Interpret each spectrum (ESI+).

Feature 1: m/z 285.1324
85.0285 ... 0.63 <C4H5O2+>;
121.0647 ... 0.08 <C8H9O+>;
149.0960 ... 0.17 <C10H13O+>;
153.0545 ... 0.15 <C8H9O3+>;
165.0546 ... 0.50 <C9H9O3+>;
167.0703 ... 0.31 <C9H11O3+>;
189.0909 ... 0.15 <C12H13O2+ (C2H8O4 lost)>;
193.0494 ... 0.09;
203.1065 ... 0.21 <C13H15O2+ (CH6O4 lost)>;
205.1222 ... 0.09 <C13H17O2+ (CH4O4 lost)>;
207.1015 ... 1.00 <C12H15O3+ (C2H6O3 lost)>;
211.0601 ... 0.20 <C10H11O5+ (C4H10O lost)>;
221.1173 ... 0.14 <C13H17O3+ (CH2O2 + H2O lost)>;
223.1332 ... 0.11 <C13H19O3+ (CH2O3 lost)>;
227.1274 ... 0.11 <C12H19O4+ (C2H2O2 lost)>;
231.1013 ... 0.10 <C14H15O3+ (3 H2O lost)>;
249.1118 ... 0.29 <C14H17O4+ (2 H2O lost)>;
267.1223 ... 0.22 <C14H19O5+ (H2O lost)>
-> The ion is C14H21O6+. Estimated probability 1.00. Elutes at 3.2 min.

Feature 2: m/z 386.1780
57.0703 ... 0.17 <C4H9+>;
109.0647 ... 0.01;
113.1324 ... 0.03;
114.0659 ... 0.01;
180.1357 ... 1.00 <C9H19NNaO+>;
181.0106 ... 0.04 <C6H6NaO5+>;
181.1394 ... 0.04;
198.1465 ... 0.01;
199.0211 ... 0.20 <C6H8NaO6+>;
210.1463 ... 0.92 <C10H21NNaO2+>;
211.1498 ... 0.05;
217.0319 ... 0.27 <C6H10NaO7+>;
386.1783 ... 0.84 <C16H29NNaO8+ precursor>
-> Ion C16H29NNaO8+, likely [M+Na]+ of C16H29NO8; structure open. Estimated probability 0.99. Elutes at 3.2 min.

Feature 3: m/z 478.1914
85.0284 ... 0.08 <C4H5O2+>;
114.0661 ... 0.14;
149.0962 ... 0.18 <C10H13O+>;
153.0546 ... 0.10 <C8H9O3+>;
165.0545 ... 0.19 <C9H9O3+>;
189.0912 ... 0.12 <C12H13O2+>;
193.0491 ... 0.08 <C10H9O4+>;
203.1075 ... 0.28 <C13H15O2+>;
207.1016 ... 1.00 <C12H15O3+>;
211.0597 ... 0.21 <C10H11O5+>;
213.0901 ... 0.08 <C14H13O2+>;
221.1172 ... 0.14 <C13H17O3+>;
231.1013 ... 0.20 <C14H15O3+>;
249.1119 ... 0.71 <C14H17O4+>;
267.1223 ... 0.98 <C14H19O5+>;
285.1328 ... 0.31 <C14H21O6+>;
407.1338 ... 0.14 <C20H23O9+ (H9NO3 lost)>;
425.1440 ... 0.17 <C20H25O10+ (2 H2O + NH3 lost)>
-> Ion C20H32NO12+, likely [M+NH4]+ of C20H28O12; structure open. Estimated probability 0.98. Elutes at 3.2 min.

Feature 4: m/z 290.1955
67.0545 ... 0.25 <C5H7+>;
71.0494 ... 0.20 <C4H7O+>;
81.0700 ... 0.43 <C6H9+>;
83.0856 ... 0.23 <C6H11+>;
93.0698 ... 0.39 <C7H9+>;
95.0855 ... 0.34 <C7H11+>;
107.0854 ... 0.25 <C8H11+>;
133.1011 ... 0.31 <C10H13+>;
135.1167 ... 1.00 <C10H15+>;
144.1018 ... 0.29;
149.1325 ... 0.40 <C11H17+>;
159.1168 ... 0.46 <C12H15+>;
177.1273 ... 0.84 <C12H17O+>;
193.1223 ... 0.36 <C12H17O2+ (C2H11NO3 lost)>;
195.1379 ... 0.51 <C12H19O2+ (C2H9NO3 lost)>;
211.1328 ... 0.93 <C12H19O3+ (C2H9NO2 lost)>;
212.1360 ... 0.25;
273.1514 ... 0.31
-> The ion is C14H28NO5+. Estimated probability 0.98. Elutes at 3.3 min.

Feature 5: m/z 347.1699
57.0703 ... 0.28 <C4H9+>;
81.0699 ... 0.07 <C6H9+>;
85.0284 ... 0.05 <C4H5O2+>;
93.0698 ... 0.24 <C7H9+>;
95.0854 ... 0.13 <C7H11+>;
107.0854 ... 0.46 <C8H11+>;
113.1323 ... 0.05 <C8H17+>;
135.1167 ... 1.00 <C10H15+>;
136.1200 ... 0.05;
137.1323 ... 0.03;
141.0181 ... 0.34 <C6H5O4+>;
153.1273 ... 0.74 <C10H17O+>;
154.1307 ... 0.04;
159.0288 ... 0.04 <C6H7O5+>;
171.1378 ... 0.07 <C10H19O2+>;
265.1427 ... 0.04;
293.1373 ... 0.04 <C16H21O5+ (3 H2O lost)>;
311.1480 ... 0.03
-> Ion C16H27O8+, likely [M+H]+ of C16H26O8; structure open. Estimated probability 0.85. Elutes at 3.2 min.

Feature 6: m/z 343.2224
60.0812 ... 0.17 <C3H10N+>;
71.0493 ... 0.05 <C4H7O+>;
81.0699 ... 0.08 <C6H9+>;
85.0284 ... 1.00 <C4H5O2+>;
95.0855 ... 0.05 <C7H11+>;
103.0389 ... 0.05 <C4H7O3+>;
112.0393 ... 0.03;
121.1011 ... 0.05 <C9H13+>;
123.1167 ... 0.10 <C9H15+>;
140.1067 ... 0.03;
144.1019 ... 0.07 <C7H14NO2+>;
147.1167 ... 0.05 <C11H15+>;
158.0964 ... 0.04;
163.1116 ... 0.03;
165.1269 ... 0.03;
181.1223 ... 0.03;
200.1279 ... 0.04;
343.2229 ... 0.68 <C17H31N2O5+ precursor>
-> Ion C17H31N2O5+, likely [M+H]+ of C17H30N2O5; structure open. Estimated probability 0.73. Elutes at 3.3 min.
Structure candidates for C17H30N2O5 [M+H]+, most likely first: CCCCCC1=NOC(CC(=O)OC(CC(=O)[O-])C[N+](C)(C)C)C1 (in silico) 15%; none of these 85%

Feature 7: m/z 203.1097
55.0183 ... 0.05 <C3H3O+>;
55.0547 ... 0.43 <C4H7+>;
61.0110 ... 0.29 <C2H5S+>;
67.0545 ... 0.08 <C5H7+>;
69.0338 ... 0.08 <C4H5O+>;
69.0701 ... 0.08 <C5H9+>;
73.0286 ... 0.04 <C3H5O2+>;
79.0543 ... 0.07 <C6H7+>;
81.0700 ... 0.12 <C6H9+>;
83.0856 ... 0.41 <C6H11+>;
86.0964 ... 0.03;
97.1012 ... 1.00 <C7H13+>;
98.1042 ... 0.03;
107.0855 ... 0.16 <C8H11+ (C2H8O2S lost)>;
115.0575 ... 0.07 <C6H11S+ (C4H8O2 lost)>;
125.0960 ... 0.57 <C8H13O+ (C2H6OS lost)>;
143.1066 ... 0.08 <C8H15O2+ (C2H4S lost)>;
203.1095 ... 0.04 <C10H19O2S+ precursor>
-> The ion is C10H19O2S+. Estimated probability 0.98. Elutes at 3.3 min.

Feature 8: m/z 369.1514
60.0812 ... 0.02;
85.0284 ... 0.07 <C4H5O2+>;
93.0698 ... 0.02;
100.0755 ... 0.01;
105.0698 ... 0.02;
107.0853 ... 0.02;
114.0660 ... 0.07;
119.0855 ... 0.02;
147.0800 ... 0.02;
161.0962 ... 0.01;
163.0001 ... 0.03;
181.0102 ... 0.04 <C6H6NaO5+>;
189.0910 ... 0.02;
193.1198 ... 0.87 <C10H18NaO2+>;
194.1228 ... 0.04;
199.0211 ... 0.15 <C6H8NaO6+>;
217.0312 ... 0.03;
369.1517 ... 1.00 <C16H26NaO8+ precursor>
-> Ion C16H26NaO8+, likely [M+Na]+ of C16H26O8; structure open. Estimated probability 0.92. Elutes at 3.2 min.

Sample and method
Source: Homo sapiens
Mass spectrometer: Q Exactive
Study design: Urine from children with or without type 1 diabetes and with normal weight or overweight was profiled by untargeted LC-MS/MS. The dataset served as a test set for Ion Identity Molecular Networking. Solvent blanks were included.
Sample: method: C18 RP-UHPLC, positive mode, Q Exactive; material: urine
Title: IIN - Seed Urine Data
